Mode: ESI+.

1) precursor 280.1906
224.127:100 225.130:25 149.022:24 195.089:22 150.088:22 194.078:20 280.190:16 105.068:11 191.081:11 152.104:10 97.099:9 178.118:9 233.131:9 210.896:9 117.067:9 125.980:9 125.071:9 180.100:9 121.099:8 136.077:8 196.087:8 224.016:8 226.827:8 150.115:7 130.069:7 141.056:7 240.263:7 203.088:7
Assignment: C16H26NO3+; most likely C16H25NO3 as [M+H]+. No structure assigned. (p = 0.97). Observed at 6.8 min.
Annotated peaks: m/z 280.190 precursor | m/z 224.127 C12H18NO3+ | m/z 180.100 C10H14NO2+ | m/z 149.022 C8H5O3+ | m/z 105.068 C8H9+

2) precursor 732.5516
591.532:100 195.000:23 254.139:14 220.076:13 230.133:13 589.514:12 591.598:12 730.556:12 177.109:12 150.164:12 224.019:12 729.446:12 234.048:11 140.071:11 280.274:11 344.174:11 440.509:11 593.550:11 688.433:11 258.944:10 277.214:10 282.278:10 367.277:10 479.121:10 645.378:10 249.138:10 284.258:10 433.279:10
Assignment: PE 35:1, C40H78NO8P, [M+H]+; phosphatidylethanolamine by its class-specific fragments. Observed at 8.8 min.
Annotated peaks: m/z 593.550 C38H73O4+ | m/z 591.532 C38H71O4+ | m/z 589.514 C38H69O4+ | m/z 284.258 C17H34NO2+ | m/z 282.278 C18H36NO+ | m/z 277.214 C18H29O2+ | m/z 254.139 C13H20NO4+ | m/z 220.076 C15H10NO+ | m/z 140.071 C7H10NO2+

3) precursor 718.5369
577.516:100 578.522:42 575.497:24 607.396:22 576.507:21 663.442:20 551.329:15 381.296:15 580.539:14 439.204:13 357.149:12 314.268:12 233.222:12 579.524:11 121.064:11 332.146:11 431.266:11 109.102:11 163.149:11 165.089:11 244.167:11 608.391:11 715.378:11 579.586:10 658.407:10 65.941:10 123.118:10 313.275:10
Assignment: Fragments are those of a phosphatidylethanolamine. Mass fits PE 34:1, C39H76NO8P, as [M+H]+. Observed at 9.3 min.
Annotated peaks: m/z 577.516 C37H69O4+ | m/z 576.507 C33H71NO4P+ | m/z 381.296 C23H41O4+ | m/z 314.268 C18H36NO3+ | m/z 313.275 C19H37O3+ | m/z 244.167 C16H22NO+ | m/z 165.089 C10H13O2+ | m/z 163.149 C12H19+ | m/z 121.064 C8H9O+

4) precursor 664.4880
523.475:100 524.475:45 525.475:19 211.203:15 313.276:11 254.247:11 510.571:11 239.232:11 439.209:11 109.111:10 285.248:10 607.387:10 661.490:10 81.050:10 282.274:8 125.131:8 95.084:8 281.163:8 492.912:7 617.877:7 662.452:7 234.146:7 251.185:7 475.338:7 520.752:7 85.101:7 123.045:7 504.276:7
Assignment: Fragments are those of a phosphatidylethanolamine. Mass fits PE 30:0, C35H70NO8P, as [M+H]+. Only the total of carbons and double bonds is known. Observed at 10.3 min.
Annotated peaks: m/z 523.475 C33H63O4+ | m/z 254.247 C16H32NO+ | m/z 251.185 C12H27O5+ | m/z 125.131 C9H17+ | m/z 95.084 C7H11+ | m/z 85.101 C6H13+

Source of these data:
Species: Pseudomonas aeruginosa
Acquired on: maXis
Preparation in this study: Isolates grown on Todd Hewitt agar plates, extracted and analyzed by LC-MS on a maXis qTOF.
Sample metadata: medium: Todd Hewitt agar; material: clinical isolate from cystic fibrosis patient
Study: CF Strains Todd Hewitt Agar
Keywords: Cystic fibrosis, bacterial isolates
Repository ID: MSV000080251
